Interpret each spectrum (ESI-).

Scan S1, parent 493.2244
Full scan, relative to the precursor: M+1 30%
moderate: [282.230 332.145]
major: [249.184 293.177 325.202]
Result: Unknown. RT = 332 s CE 30.

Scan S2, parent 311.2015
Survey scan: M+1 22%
minor: [133.065 134.075 149.173 149.197 311.201 [C21H27O2- precursor]]
major: [149.097 [C10H13O-]]
Result: Ion C21H27O2-, likely [M-H]- of C21H28O2; structure open. Class: Benzene and substituted derivatives. Estimated probability 1.00. RT = 387 s CE 30.
Possible structures for C21H28O2 [M-H]- (probability): 2-[(3,5-diethyl-2-hydroxyphenyl)methyl]-4,6-diethylphenol, CCc1cc(CC)c(O)c(Cc2cc(CC)cc(CC)c2O)c1: 0.13 | 4-tert-butyl-2-[(5-tert-butyl-2-hydroxyphenyl)methyl]phenol, CC(C)(C)c1ccc(O)c(Cc2cc(C(C)(C)C)ccc2O)c1: 0.06 | Cc1ccc(C(C)C)c(O)c1Cc1c(C)ccc(C(C)C)c1O: 0.05 | something else: 0.76

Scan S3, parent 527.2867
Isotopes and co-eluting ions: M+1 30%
minor: [175.027]
moderate: [113.025 [C5H5O3-] 527.288 [C27H43O10- precursor]]
major: [249.062 [C9H13O8-] 277.218 [C18H29O2-]]
Result: Ion formula C27H43O10-; adduct and structure open. Estimated probability 0.97. RT = 394 s CE 30.

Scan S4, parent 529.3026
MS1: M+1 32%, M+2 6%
minor: [175.025 223.083]
moderate: [113.024 [C5H5O3-] 249.062 [C9H13O8-] 267.073 [C9H15O9-] 529.306 [C27H45O10- precursor]]
major: [279.233 [C18H31O2-]]
Result: Ion C27H45O10-, likely [M-H]- of C27H46O10; structure open. Estimated probability 0.95. RT = 403 s CE 30.
Possible structures for C27H46O10 [M-H]- (probability): CCCCCC=CCC=CCCCCCCCC(=O)OCC(O)COC1OC(C(=O)O)C(O)C(O)C1O: 0.16 | something else: 0.84

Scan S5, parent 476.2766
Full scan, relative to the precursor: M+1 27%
minor: [152.995 [C3H6O5P-] 154.999 171.005 279.326 402.227]
moderate: [196.037 [C5H11NO5P-] 476.270]
major: [279.233 [C18H31O2-]]
Result: lysophosphatidylethanolamine; LPE 18:2; C23H44NO7P; [M-H]-. RT = 417 s CE 30.

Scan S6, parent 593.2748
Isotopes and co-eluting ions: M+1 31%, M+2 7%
minor: [153.070 171.008 223.001 241.116 259.022 277.317 277.332 315.152 333.059]
moderate: [413.211 [C21H34O6P-]]
major: [152.996 [C3H6O5P-] 241.012 [C6H10O8P-] 277.218 [C18H29O2-] 315.049 [C9H16O10P-] 593.275 [C27H46O12P- precursor]]
Result: Fragments are those of a lysophosphatidylinositol. Mass fits LPI 18:3, C27H47O12P, as [M-H]-. RT = 423 s CE 30.

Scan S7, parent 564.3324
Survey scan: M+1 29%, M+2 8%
minor: [152.995 168.042 224.069 242.080 279.197 279.344]
moderate: [504.311 [C25H47NO7P- loss of C2H4O2]]
major: [279.233 [C18H31O2-]]
Result: Level 3: LPC 18:2 | C26H50NO7P | [M+HCOO]-. RT = 423 s CE 30.

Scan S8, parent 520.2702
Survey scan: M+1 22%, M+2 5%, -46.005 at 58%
minor: [150.978 153.076 171.006 [C3H8O6P-] 261.160 279.233 351.257 352.261 [C17H39NO4P-]]
moderate: [433.237 [C21H38O7P- loss of C3H5NO2]]
major: [152.995 [C3H6O5P-]]
Result: Ion formula C24H43NO9P-; adduct and structure open. Class: Glycerophospholipids. Estimated probability 1.00. RT = 426 s CE 30.

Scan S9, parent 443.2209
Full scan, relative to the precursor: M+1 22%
minor: [152.997]
moderate: [167.011 [C4H8O5P-] 177.165 [C13H21-] 184.823 185.018 185.025 231.213]
major: [110.985 [CH4O4P-] 275.202 [C18H27O2-]]
Result: Ion formula C22H36O7P-; adduct and structure open. Class: Glycerophospholipids. Estimated probability 0.90. RT = 431 s CE 30.

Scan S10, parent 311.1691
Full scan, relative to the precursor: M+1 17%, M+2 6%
minor: [170.004 183.088 183.103 184.094 184.124 197.028 212.051 225.061 239.074]
moderate: [119.050 [C8H7O-] 149.097 [C10H13O-] 184.020 [C8H8O3S-•]]
major: [183.012 [C8H7O3S-] 311.169 [C17H27O3S- precursor]]
Result: Ion C17H27O3S-, likely [M-H]- of C17H28O3S; structure open. Class: Benzene and substituted derivatives. Estimated probability 0.98. RT = 436 s CE 30.
Possible structures for C17H28O3S [M-H]- (probability): 4-undecan-3-ylbenzenesulfonic acid, CCCCCCCCC(CC)c1ccc(S(=O)(=O)O)cc1: 0.13 | 4-undecan-6-ylbenzenesulfonic acid, CCCCCC(CCCCC)c1ccc(S(=O)(=O)O)cc1: 0.11 | C11-LAS, CCCCCCC(CCCC)c1ccc(S(=O)(=O)O)cc1: 0.07 | 4-undecan-2-ylbenzenesulfonic acid, CCCCCCCCCC(C)c1ccc(S(=O)(=O)O)cc1: 0.07 | something else: 0.62

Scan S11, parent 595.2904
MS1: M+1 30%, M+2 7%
minor: [153.062 153.083 171.007 241.116 259.022 279.327 279.343 333.060]
moderate: [223.001 [C6H8O7P-]]
major: [152.995 [C3H6O5P-] 241.012 [C6H10O8P-] 279.233 [C18H31O2-] 315.048 [C9H16O10P-] 595.291 [C27H48O12P- precursor]]
Result: LPI 18:2, C27H49O12P, [M-H]-; lysophosphatidylinositol by its class-specific fragments. RT = 441 s CE 30.

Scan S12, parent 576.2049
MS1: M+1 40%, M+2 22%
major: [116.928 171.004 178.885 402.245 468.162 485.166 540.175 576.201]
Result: Unknown. RT = 444 s CE 30.

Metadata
Organism or sample type: Ipomoea batatas
Mass spectrometer: Shimadzu LCMS-9030
Study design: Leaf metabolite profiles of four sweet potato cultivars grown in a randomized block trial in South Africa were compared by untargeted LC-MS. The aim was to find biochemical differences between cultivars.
This injection: material: leaves; extract: 80% methanol; strain: Bellevue; method: reversed-phase C18, negative mode, Shimadzu LCMS-9030 qTOF; chromatography: Reversed phase; Shim pack Velox C18 (100 x 2.1 mm, 2.7 um)
Study: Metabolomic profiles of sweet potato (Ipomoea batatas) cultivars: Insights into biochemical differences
